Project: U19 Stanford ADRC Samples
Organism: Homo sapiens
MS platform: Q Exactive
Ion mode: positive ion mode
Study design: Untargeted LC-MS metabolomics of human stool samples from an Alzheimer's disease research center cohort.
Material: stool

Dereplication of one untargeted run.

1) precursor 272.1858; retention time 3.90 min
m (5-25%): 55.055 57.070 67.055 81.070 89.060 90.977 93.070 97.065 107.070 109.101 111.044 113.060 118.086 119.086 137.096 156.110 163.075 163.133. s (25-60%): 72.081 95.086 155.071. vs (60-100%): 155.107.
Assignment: Ion formula C14H26NO4+; adduct and structure open.
Peak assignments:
- 55.055 = C4H7+
- 57.070 = C4H9+
- 67.055 = C5H7+
- 81.070 = C6H9+
- 93.070 = C7H9+
- 95.086 = C7H11+
- 97.065 = C6H9O+
- 107.070 = C4H11O3+
- 109.101 = C8H13+
- 111.044 = C6H7O2+
- 113.060 = C6H9O2+
- 119.086 = C9H11+
- 137.096 = C9H13O+
- 155.071 = C8H11O3+
- 155.107 = C9H15O2+
- 163.133 = C8H19O3+

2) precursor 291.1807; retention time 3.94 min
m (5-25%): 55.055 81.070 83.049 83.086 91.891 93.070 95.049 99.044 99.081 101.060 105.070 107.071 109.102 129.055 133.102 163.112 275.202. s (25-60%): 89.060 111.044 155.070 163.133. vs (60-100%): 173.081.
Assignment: Ion C14H27O6+, likely [M+H]+ of C14H26O6; structure open.
Peak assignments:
- 55.055 = C4H7+
- 81.070 = C6H9+
- 83.049 = C5H7O+
- 83.086 = C6H11+
- 89.060 = C4H9O2+
- 93.070 = C7H9+
- 95.049 = C6H7O+
- 99.044 = C5H7O2+
- 99.081 = C6H11O+
- 101.060 = C5H9O2+
- 105.070 = C8H9+
- 107.071 = C4H11O3+
- 109.102 = C8H13+
- 111.044 = C6H7O2+
- 129.055 = C6H9O3+
- 133.102 = C10H13+
- 155.070 = C8H11O3+
- 163.112 = C11H15O+
- 163.133 = C8H19O3+
- 173.081 = C8H13O4+
Chance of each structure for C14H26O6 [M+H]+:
- 46% 6-[2-(2-butoxyethoxy)ethoxy]-6-oxohexanoic acid, CCCCOCCOCCOC(=O)CCCCC(=O)O
- 54% other

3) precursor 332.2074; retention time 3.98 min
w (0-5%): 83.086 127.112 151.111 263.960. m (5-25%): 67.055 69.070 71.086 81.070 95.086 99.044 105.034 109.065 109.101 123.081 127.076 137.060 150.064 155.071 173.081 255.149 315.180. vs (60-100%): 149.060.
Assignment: Ion formula C16H30NO6+; adduct and structure open.
Peak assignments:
- 67.055 = C5H7+
- 69.070 = C5H9+
- 71.086 = C5H11+
- 81.070 = C6H9+
- 83.086 = C6H11+
- 95.086 = C7H11+
- 99.044 = C5H7O2+
- 105.034 = C7H5O+
- 109.065 = C7H9O+
- 109.101 = C8H13+
- 123.081 = C8H11O+
- 127.076 = C7H11O2+
- 127.112 = C8H15O+
- 137.060 = C8H9O2+
- 149.060 = C9H9O2+
- 151.111 = C10H15O+
- 155.071 = C8H11O3+
- 173.081 = C8H13O4+
- 315.180 = C16H27O6+ loss of NH3

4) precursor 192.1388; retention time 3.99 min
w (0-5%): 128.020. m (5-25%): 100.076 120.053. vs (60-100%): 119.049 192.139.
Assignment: Ion formula C12H18NO+; adduct and structure open. Likely class: Benzene and substituted derivatives.
Peak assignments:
- 100.076 = C5H10NO+ loss of C7H8
- 119.049 = C8H7O+ loss of C4H11N
- 192.139 = C12H18NO+ precursor

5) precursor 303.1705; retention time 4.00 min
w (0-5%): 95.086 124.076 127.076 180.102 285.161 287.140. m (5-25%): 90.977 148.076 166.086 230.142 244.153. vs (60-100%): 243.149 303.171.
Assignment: Ion C17H23N2O3+, likely [M+H]+ of C17H22N2O3; structure open.
Peak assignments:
- 124.076 = C7H10NO+
- 148.076 = C9H10NO+
- 166.086 = C9H12NO2+
- 243.149 = C15H19N2O+ loss of C2H4O2
- 285.161 = C17H21N2O2+ loss of H2O
- 287.140 = C16H19N2O3+ loss of CH4
- 303.171 = C17H23N2O3+ precursor
Chance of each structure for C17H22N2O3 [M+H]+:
- 28% CCC1=C(C)C(=O)NC1=Cc1[nH]c(C)c(CCC(=O)O)c1C
- 72% other

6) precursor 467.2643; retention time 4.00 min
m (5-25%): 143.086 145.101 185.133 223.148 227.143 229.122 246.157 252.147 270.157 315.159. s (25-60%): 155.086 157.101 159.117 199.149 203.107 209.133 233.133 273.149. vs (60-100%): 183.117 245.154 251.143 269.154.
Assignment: Ion C25H39O8+, likely [M+H]+ of C25H38O8; structure open.
Peak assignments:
- 143.086 = C11H11+
- 145.101 = C11H13+
- 155.086 = C12H11+
- 157.101 = C12H13+
- 159.117 = C12H15+
- 183.117 = C14H15+
- 185.133 = C14H17+
- 199.149 = C15H19+
- 203.107 = C13H15O2+
- 209.133 = C16H17+
- 223.148 = C17H19+
- 227.143 = C16H19O+
- 229.122 = C15H17O2+
- 233.133 = C18H17+
- 245.154 = C16H21O2+
- 251.143 = C18H19O+
- 273.149 = C17H21O3+

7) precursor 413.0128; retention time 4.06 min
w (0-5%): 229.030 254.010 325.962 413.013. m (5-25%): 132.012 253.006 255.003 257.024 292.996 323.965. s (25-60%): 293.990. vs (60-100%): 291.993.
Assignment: Unknown.

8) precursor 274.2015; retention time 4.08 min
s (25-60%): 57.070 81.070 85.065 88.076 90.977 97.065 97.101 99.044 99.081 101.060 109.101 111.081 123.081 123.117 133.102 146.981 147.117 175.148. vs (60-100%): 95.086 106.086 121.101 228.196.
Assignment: Ion formula C14H28NO4+; adduct and structure open.
Peak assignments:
- 57.070 = C4H9+
- 81.070 = C6H9+
- 85.065 = C5H9O+
- 95.086 = C7H11+
- 97.065 = C6H9O+
- 97.101 = C7H13+
- 99.044 = C5H7O2+
- 99.081 = C6H11O+
- 101.060 = C5H9O2+
- 109.101 = C8H13+
- 111.081 = C7H11O+
- 121.101 = C9H13+
- 123.081 = C8H11O+
- 123.117 = C9H15+
- 133.102 = C10H13+
- 147.117 = C11H15+
- 175.148 = C13H19+ loss of CH9NO4
- 228.196 = C13H26NO2+ loss of CH2O2

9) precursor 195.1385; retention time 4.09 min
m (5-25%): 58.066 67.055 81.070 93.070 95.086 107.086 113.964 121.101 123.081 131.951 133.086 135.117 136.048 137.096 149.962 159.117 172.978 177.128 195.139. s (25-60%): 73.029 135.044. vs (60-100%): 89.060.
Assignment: Ion formula C12H19O2+; adduct and structure open.
Peak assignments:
- 67.055 = C5H7+
- 73.029 = C3H5O2+
- 81.070 = C6H9+
- 93.070 = C7H9+
- 95.086 = C7H11+
- 107.086 = C8H11+ loss of C4H8O2
- 121.101 = C9H13+ loss of C3H6O2
- 123.081 = C8H11O+ loss of C4H8O
- 135.117 = C10H15+ loss of C2H4O2
- 137.096 = C9H13O+ loss of C3H6O
- 159.117 = C12H15+ loss of 2 H2O
- 177.128 = C12H17O+ loss of H2O
- 195.139 = C12H19O2+ precursor

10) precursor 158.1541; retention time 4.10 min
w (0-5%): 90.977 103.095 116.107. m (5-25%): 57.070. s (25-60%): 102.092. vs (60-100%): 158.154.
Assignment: Ion C9H20NO+, likely [M+H]+ of C9H19NO; structure open.
Peak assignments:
- 57.070 = C4H9+
- 102.092 = C5H12NO+ loss of C4H8
- 158.154 = C9H20NO+ precursor

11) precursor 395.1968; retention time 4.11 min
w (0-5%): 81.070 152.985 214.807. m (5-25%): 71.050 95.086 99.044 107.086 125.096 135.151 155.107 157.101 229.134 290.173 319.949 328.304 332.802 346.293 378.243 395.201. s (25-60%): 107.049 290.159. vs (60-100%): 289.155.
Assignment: Ion C23H27N2O4+, likely [M+H]+ of C23H26N2O4; structure open.
Peak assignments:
- 71.050 = C4H7O+
- 81.070 = C6H9+
- 95.086 = C7H11+
- 99.044 = C5H7O2+
- 107.049 = C7H7O+
- 107.086 = C8H11+
- 125.096 = C8H13O+
- 155.107 = C9H15O2+
- 157.101 = C12H13+
- 229.134 = C14H17N2O+
- 289.155 = C16H21N2O3+
- 395.201 = C23H27N2O4+ precursor

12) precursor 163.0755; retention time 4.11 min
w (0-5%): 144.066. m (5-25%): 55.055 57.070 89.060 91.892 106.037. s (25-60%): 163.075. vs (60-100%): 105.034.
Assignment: Ion formula C10H11O2+; adduct and structure open.
Peak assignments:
- 55.055 = C4H7+
- 105.034 = C7H5O+ loss of C3H6O
- 163.075 = C10H11O2+ precursor
Chance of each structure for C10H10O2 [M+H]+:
- 14% Benzoylacetone, CC(=O)CC(=O)c1ccccc1
- 10% Allyl benzoate, C=CCOC(=O)c1ccccc1
- 76% other

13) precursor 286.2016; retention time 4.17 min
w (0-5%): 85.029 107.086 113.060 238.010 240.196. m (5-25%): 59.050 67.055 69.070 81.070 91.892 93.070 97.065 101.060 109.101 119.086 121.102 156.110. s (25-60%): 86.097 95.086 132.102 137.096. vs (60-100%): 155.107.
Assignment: Ion formula C15H28NO4+; adduct and structure open. Likely class: Carboxylic acids and derivatives.
Peak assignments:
- 59.050 = C3H7O+
- 67.055 = C5H7+
- 69.070 = C5H9+
- 81.070 = C6H9+
- 85.029 = C4H5O2+
- 86.097 = C5H12N+
- 93.070 = C7H9+
- 95.086 = C7H11+
- 97.065 = C6H9O+
- 101.060 = C5H9O2+
- 107.086 = C8H11+
- 109.101 = C8H13+
- 113.060 = C6H9O2+
- 119.086 = C9H11+
- 121.102 = C9H13+
- 132.102 = C6H14NO2+
- 137.096 = C9H13O+
- 155.107 = C9H15O2+
- 240.196 = C14H26NO2+ loss of CH2O2

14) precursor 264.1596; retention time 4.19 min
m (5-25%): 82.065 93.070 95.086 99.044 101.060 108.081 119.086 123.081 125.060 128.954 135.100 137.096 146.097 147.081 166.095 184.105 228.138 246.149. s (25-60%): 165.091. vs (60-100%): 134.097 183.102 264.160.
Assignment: Ion formula C15H22NO3+; adduct and structure open.
Peak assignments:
- 82.065 = C5H8N+
- 93.070 = C7H9+
- 95.086 = C7H11+
- 99.044 = C5H7O2+
- 101.060 = C5H9O2+
- 108.081 = C7H10N+
- 119.086 = C9H11+
- 123.081 = C8H11O+
- 125.060 = C7H9O2+
- 134.097 = C9H12N+
- 137.096 = C9H13O+
- 146.097 = C10H12N+
- 147.081 = C10H11O+
- 165.091 = C10H13O2+ loss of C5H9NO
- 183.102 = C10H15O3+ loss of C5H7N
- 228.138 = C15H18NO+ loss of 2 H2O
- 246.149 = C15H20NO2+ loss of H2O
- 264.160 = C15H22NO3+ precursor

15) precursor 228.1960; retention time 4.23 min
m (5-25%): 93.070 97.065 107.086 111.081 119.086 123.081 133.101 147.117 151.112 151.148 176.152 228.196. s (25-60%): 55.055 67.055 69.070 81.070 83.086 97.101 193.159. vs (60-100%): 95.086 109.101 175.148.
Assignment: Ion formula C13H26NO2+; adduct and structure open. Likely class: Fatty Acyls.
Peak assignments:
- 55.055 = C4H7+
- 67.055 = C5H7+
- 69.070 = C5H9+
- 81.070 = C6H9+
- 83.086 = C6H11+
- 93.070 = C7H9+
- 95.086 = C7H11+
- 97.065 = C6H9O+
- 97.101 = C7H13+
- 107.086 = C8H11+
- 109.101 = C8H13+
- 111.081 = C7H11O+
- 119.086 = C9H11+
- 123.081 = C8H11O+
- 133.101 = C10H13+ loss of C3H13NO2
- 147.117 = C11H15+ loss of C2H11NO2
- 151.112 = C10H15O+ loss of C3H11NO
- 151.148 = C11H19+ loss of C2H7NO2
- 175.148 = C13H19+ loss of 2 H2O + NH3
- 193.159 = C13H21O+ loss of H2O + NH3
- 228.196 = C13H26NO2+ precursor

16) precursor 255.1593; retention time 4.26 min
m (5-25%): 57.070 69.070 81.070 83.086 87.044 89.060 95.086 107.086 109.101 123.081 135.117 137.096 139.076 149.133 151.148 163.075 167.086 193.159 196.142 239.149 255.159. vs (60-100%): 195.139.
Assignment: Ion formula C14H23O4+; adduct and structure open. May be an in-source fragment.
Peak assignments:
- 57.070 = C4H9+
- 69.070 = C5H9+
- 81.070 = C6H9+
- 83.086 = C6H11+
- 87.044 = C4H7O2+
- 95.086 = C7H11+
- 107.086 = C8H11+
- 109.101 = C8H13+
- 123.081 = C8H11O+
- 135.117 = C10H15+
- 137.096 = C9H13O+
- 139.076 = C8H11O2+
- 149.133 = C11H17+
- 151.148 = C11H19+
- 167.086 = C13H11+ loss of CH12O4
- 193.159 = C13H21O+ loss of CH2O3
- 195.139 = C12H19O2+ loss of C2H4O2
- 255.159 = C14H23O4+ precursor

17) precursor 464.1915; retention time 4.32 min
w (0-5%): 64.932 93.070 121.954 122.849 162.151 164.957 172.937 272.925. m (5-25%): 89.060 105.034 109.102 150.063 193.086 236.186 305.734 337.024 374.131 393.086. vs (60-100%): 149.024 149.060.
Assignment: Ion C23H30NO9+, likely [M+NH4]+ of C23H26O9; structure open. Likely class: Benzene and substituted derivatives.
Peak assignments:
- 89.060 = C4H9O2+
- 93.070 = C7H9+
- 105.034 = C7H5O+
- 109.102 = C8H13+
- 149.024 = C8H5O3+
- 149.060 = C9H9O2+
- 193.086 = C11H13O3+
Chance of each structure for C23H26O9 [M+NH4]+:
- 23% O=C(OCCOCCOC(=O)c1ccccc1C(=O)OCCOCCO)c1ccccc1 (in silico)
- 77% other

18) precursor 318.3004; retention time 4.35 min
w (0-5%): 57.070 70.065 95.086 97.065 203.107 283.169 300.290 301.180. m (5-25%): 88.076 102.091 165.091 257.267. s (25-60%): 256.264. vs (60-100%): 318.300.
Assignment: Ion formula C18H40NO3+; adduct and structure open.
Peak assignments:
- 57.070 = C4H9+
- 70.065 = C4H8N+
- 88.076 = C4H10NO+
- 97.065 = C6H9O+
- 102.091 = C5H12NO+
- 256.264 = C16H34NO+ loss of C2H6O2
- 300.290 = C18H38NO2+ loss of H2O
- 318.300 = C18H40NO3+ precursor

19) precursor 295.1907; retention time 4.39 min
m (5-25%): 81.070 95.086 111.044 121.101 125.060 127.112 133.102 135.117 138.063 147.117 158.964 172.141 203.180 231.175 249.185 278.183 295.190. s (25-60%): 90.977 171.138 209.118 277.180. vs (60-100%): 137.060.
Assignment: Ion formula C17H27O4+; adduct and structure open.
Peak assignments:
- 81.070 = C6H9+
- 95.086 = C7H11+
- 111.044 = C6H7O2+
- 121.101 = C9H13+
- 125.060 = C7H9O2+
- 127.112 = C8H15O+
- 133.102 = C10H13+
- 135.117 = C10H15+
- 137.060 = C8H9O2+
- 147.117 = C11H15+
- 171.138 = C10H19O2+
- 203.180 = C15H23+ loss of C2H4O4
- 209.118 = C12H17O3+ loss of C5H10O
- 231.175 = C16H23O+ loss of CH2O2 + H2O
- 249.185 = C16H25O2+ loss of CH2O2
- 277.180 = C17H25O3+ loss of H2O
- 295.190 = C17H27O4+ precursor

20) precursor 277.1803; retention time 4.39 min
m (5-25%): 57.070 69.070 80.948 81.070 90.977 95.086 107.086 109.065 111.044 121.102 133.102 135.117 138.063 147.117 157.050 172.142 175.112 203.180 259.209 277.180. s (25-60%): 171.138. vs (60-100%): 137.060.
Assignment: Ion formula C17H25O3+; adduct and structure open.
Peak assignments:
- 57.070 = C4H9+
- 69.070 = C5H9+
- 81.070 = C6H9+
- 95.086 = C7H11+
- 107.086 = C8H11+
- 109.065 = C7H9O+
- 111.044 = C6H7O2+
- 121.102 = C9H13+
- 133.102 = C10H13+
- 135.117 = C10H15+
- 137.060 = C8H9O2+
- 147.117 = C11H15+
- 171.138 = C10H19O2+
- 175.112 = C12H15O+
- 203.180 = C15H23+ loss of C2H2O3
- 277.180 = C17H25O3+ precursor
Chance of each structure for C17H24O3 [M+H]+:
- 17% shogaol, CCCCCC=CC(=O)CCc1ccc(O)c(OC)c1
- 83% other

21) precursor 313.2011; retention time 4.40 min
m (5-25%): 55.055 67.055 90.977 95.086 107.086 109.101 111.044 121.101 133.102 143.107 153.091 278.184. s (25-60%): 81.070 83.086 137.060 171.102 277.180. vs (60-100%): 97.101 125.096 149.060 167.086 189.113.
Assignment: Best ion formula, uncertain: C17H29O5+.
Peak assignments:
- 55.055 = C4H7+
- 67.055 = C5H7+
- 81.070 = C6H9+
- 83.086 = C6H11+
- 95.086 = C7H11+
- 97.101 = C7H13+
- 107.086 = C8H11+
- 109.101 = C8H13+
- 111.044 = C6H7O2+
- 121.101 = C9H13+
- 125.096 = C8H13O+
- 133.102 = C10H13+
- 137.060 = C8H9O2+
- 143.107 = C8H15O2+
- 149.060 = C9H9O2+
- 153.091 = C9H13O2+
- 167.086 = C13H11+
- 171.102 = C9H15O3+
- 189.113 = C9H17O4+
- 277.180 = C17H25O3+ loss of 2 H2O

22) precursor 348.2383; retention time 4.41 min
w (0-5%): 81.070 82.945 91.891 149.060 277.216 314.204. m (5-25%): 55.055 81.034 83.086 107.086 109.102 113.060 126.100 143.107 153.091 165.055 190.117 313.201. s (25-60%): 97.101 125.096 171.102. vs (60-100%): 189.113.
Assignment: Ion C17H34NO6+, likely [M+NH4]+ of C17H30O6; structure open. Likely class: Fatty Acyls.
Peak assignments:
- 55.055 = C4H7+
- 81.034 = C5H5O+
- 81.070 = C6H9+
- 83.086 = C6H11+
- 97.101 = C7H13+
- 107.086 = C8H11+
- 109.102 = C8H13+
- 113.060 = C6H9O2+
- 125.096 = C8H13O+
- 143.107 = C8H15O2+
- 149.060 = C9H9O2+
- 153.091 = C9H13O2+
- 165.055 = C9H9O3+
- 171.102 = C9H15O3+
- 189.113 = C9H17O4+
- 313.201 = C17H29O5+ loss of H2O + NH3

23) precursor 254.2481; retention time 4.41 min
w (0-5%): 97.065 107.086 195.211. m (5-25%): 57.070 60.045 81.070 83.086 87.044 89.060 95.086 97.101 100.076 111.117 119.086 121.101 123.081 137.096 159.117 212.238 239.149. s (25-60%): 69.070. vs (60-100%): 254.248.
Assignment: Ion formula C16H32NO+; adduct and structure open.
Peak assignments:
- 57.070 = C4H9+
- 60.045 = C2H6NO+
- 69.070 = C5H9+
- 81.070 = C6H9+
- 83.086 = C6H11+
- 95.086 = C7H11+
- 97.065 = C6H9O+
- 97.101 = C7H13+
- 100.076 = C5H10NO+
- 107.086 = C8H11+
- 111.117 = C8H15+
- 119.086 = C9H11+
- 121.101 = C9H13+
- 123.081 = C8H11O+
- 137.096 = C9H13O+
- 195.211 = C14H27+ loss of C2H5NO
- 212.238 = C14H30N+ loss of C2H2O
- 254.248 = C16H32NO+ precursor
Chance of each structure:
- 18% N-(3-hydroxytetradecan-2-yl)acetamide, CCCCCCCCCCCC(O)C(C)NC(C)=O as [M+H-H2O]+
- 14% N-[(Z)-tetradec-9-enyl]acetamide, CCCCC=CCCCCCCCCNC(C)=O as [M+H]+
- 68% other

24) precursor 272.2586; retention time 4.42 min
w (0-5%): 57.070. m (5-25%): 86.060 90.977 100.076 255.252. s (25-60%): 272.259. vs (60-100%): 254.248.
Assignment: Ion C16H34NO2+, likely [M+H]+ of C16H33NO2; structure open.
Peak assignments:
- 86.060 = C4H8NO+
- 100.076 = C5H10NO+
- 254.248 = C16H32NO+ loss of H2O
- 272.259 = C16H34NO2+ precursor
Chance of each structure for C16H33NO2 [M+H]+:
- 11% CCCCCCCCCCCCN1CCOC(O)C1 (in silico)
- 89% other

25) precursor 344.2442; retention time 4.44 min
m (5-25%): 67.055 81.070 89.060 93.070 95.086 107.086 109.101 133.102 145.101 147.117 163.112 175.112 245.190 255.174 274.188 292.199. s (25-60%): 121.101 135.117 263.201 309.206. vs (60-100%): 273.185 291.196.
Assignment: Ion C18H34NO5+, likely [M+NH4]+ of C18H30O5; structure open.
Peak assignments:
- 67.055 = C5H7+
- 81.070 = C6H9+
- 93.070 = C7H9+
- 95.086 = C7H11+
- 107.086 = C8H11+
- 109.101 = C8H13+
- 121.101 = C9H13+
- 133.102 = C10H13+
- 135.117 = C10H15+
- 145.101 = C11H13+
- 147.117 = C11H15+
- 163.112 = C11H15O+
- 175.112 = C12H15O+
- 245.190 = C17H25O+ loss of CH9NO4
- 255.174 = C18H23O+ loss of H11NO4
- 263.201 = C17H27O2+ loss of CH7NO3
- 273.185 = C18H25O2+ loss of H9NO3
- 291.196 = C18H27O3+ loss of 2 H2O + NH3
- 309.206 = C18H29O4+ loss of H2O + NH3
